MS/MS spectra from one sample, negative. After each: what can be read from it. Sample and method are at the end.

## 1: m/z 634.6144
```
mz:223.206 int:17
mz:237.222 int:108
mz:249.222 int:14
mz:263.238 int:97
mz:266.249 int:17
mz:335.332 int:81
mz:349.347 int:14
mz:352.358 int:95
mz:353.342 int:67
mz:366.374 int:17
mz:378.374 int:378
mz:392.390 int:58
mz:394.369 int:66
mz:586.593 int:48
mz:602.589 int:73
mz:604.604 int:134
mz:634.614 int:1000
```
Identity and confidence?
The ion is C41H80NO3-. Likely class: Sphingolipids. Confidence 1.00. Retention 835 s. Energy setting: 25.
Peak formulas, by exact mass: 634.614 C41H80NO3- precursor; 604.604 C40H78NO2- (CH2O lost); 602.589 C40H76NO2- (CH4O lost); 586.593 C40H76NO- (CH4O2 lost); 394.369 C25H48NO2-; 392.390 C26H50NO-; 378.374 C25H48NO-; 366.374 C24H48NO-; 353.342 C23H45O2-; 352.358 C23H46NO-; 335.332 C23H43O-; 266.249 C17H32NO-; 263.238 C18H31O-; 237.222 C16H29O-; 223.206 C15H27O-

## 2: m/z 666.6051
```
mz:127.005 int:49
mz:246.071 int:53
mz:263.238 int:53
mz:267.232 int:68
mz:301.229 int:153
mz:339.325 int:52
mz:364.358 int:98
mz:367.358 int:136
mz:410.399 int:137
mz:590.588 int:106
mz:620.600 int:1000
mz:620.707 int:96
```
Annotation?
The ion is C41H80NO5-. Likely class: Sphingolipids. Confidence 0.97. Retention 838 s. Energy setting: 25.
Peak formulas, by exact mass: 620.600 C40H78NO3- (CH2O2 lost); 590.588 C39H76NO2- (C2H4O3 lost); 367.358 C24H47O2-; 364.358 C24H46NO-; 267.232 C17H31O2-; 263.238 C18H31O-

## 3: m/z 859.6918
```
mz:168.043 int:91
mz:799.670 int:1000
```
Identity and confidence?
Lipid: SM 42:1;O2 (C47H95N2O6P, [M+HCOO]-). Only the total of carbons and double bonds is known. Retention 835 s. Energy setting: 25.
Peak formulas, by exact mass: 799.670 C46H92N2O6P- (C2H4O2 lost); 168.043 C4H11NO4P-

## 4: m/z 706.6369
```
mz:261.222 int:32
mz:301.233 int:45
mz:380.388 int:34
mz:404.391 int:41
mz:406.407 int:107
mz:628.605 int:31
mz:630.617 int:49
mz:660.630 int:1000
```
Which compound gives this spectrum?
The ion is C44H84NO5-. Likely class: Sphingolipids. Confidence 1.00. Retention 837 s. Energy setting: 25.
Peak formulas, by exact mass: 660.630 C43H82NO3- (CH2O2 lost); 630.617 C42H80NO2- (C2H4O3 lost)

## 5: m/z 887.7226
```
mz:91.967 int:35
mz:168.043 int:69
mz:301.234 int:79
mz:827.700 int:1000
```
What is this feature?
Level 3: SM 44:1;O2 | C49H99N2O6P | [M+HCOO]-. Only the total of carbons and double bonds is known. Retention 836 s. Energy setting: 25.
Peak formulas, by exact mass: 827.700 C48H96N2O6P- (C2H4O2 lost); 168.043 C4H11NO4P-

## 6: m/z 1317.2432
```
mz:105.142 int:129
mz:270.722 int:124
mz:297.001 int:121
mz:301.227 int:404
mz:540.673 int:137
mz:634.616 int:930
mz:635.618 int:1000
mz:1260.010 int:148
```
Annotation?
Unassigned. Retention 833 s. Energy setting: 25.

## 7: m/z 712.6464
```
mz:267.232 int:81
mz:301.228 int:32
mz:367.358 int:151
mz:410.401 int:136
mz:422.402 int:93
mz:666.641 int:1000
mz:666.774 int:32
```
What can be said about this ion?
The ion is C43H86NO6-. Likely class: Sphingolipids. Confidence 1.00. Retention 836 s. Energy setting: 25.
Peak formulas, by exact mass: 666.641 C42H84NO4- (CH2O2 lost); 410.401 C26H52NO2-; 367.358 C24H47O2-; 267.232 C17H31O2-

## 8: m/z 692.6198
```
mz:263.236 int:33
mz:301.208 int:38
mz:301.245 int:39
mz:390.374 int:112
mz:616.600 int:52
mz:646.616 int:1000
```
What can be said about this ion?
The ion is C43H82NO5-. Likely class: Sphingolipids. Confidence 1.00. Retention 836 s. Energy setting: 25.
Peak formulas, by exact mass: 646.616 C42H80NO3- (CH2O2 lost); 390.374 C26H48NO-

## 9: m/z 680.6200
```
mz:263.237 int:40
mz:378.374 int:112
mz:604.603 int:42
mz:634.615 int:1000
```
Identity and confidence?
The ion is C42H82NO5-. Likely class: Sphingolipids. Confidence 1.00. Retention 839 s. Energy setting: 25.
Peak formulas, by exact mass: 634.615 C41H80NO3- (CH2O2 lost); 604.603 C40H78NO2- (C2H4O3 lost); 378.374 C25H48NO-

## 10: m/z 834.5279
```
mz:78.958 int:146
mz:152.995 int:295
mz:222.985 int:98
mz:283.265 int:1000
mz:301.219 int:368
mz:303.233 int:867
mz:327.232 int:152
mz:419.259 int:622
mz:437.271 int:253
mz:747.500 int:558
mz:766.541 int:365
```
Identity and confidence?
PS 18:0_22:6, C46H78NO10P, [M-H]-; phosphatidylserine by its class-specific fragments. Double-bond positions are not determined. Retention 836 s. Energy setting: 25.
Peak formulas, by exact mass: 419.259 C28H35O3-; 327.232 C22H31O2-; 303.233 C20H31O2-; 283.265 C18H35O2-; 222.985 C2H8O10P-; 152.995 C3H6O5P-

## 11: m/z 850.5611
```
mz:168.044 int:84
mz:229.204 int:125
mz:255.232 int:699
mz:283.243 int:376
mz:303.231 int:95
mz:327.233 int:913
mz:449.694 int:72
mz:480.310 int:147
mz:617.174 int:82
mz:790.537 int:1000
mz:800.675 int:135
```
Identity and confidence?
Fragments are those of a phosphatidylcholine. Mass fits PC 16:0_22:6, C46H80NO8P, as [M+HCOO]-. Retention 838 s. Energy setting: 25.
Peak formulas, by exact mass: 790.537 C45H77NO8P- (C2H4O2 lost); 480.310 C23H47NO7P-; 327.233 C22H31O2-; 283.243 C21H31-; 255.232 C16H31O2-

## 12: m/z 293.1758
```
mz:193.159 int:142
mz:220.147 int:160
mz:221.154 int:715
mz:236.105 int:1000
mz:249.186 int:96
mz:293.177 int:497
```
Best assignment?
The ion is C17H25O4-. Confidence 1.00. Retention 833 s. Energy setting: 25.
Peak formulas, by exact mass: 293.177 C17H25O4- precursor; 249.186 C16H25O2- (CO2 lost); 236.105 C13H16O4-•; 221.154 C14H21O2- (C3H4O2 lost); 220.147 C14H20O2-•; 193.159 C13H21O- (C4H4O3 lost)

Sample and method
Instrument: Thermo Q Exactive Plus Orbitrap
Method: negative mode, reversed phase C18
Run type: pooled QC
Sample: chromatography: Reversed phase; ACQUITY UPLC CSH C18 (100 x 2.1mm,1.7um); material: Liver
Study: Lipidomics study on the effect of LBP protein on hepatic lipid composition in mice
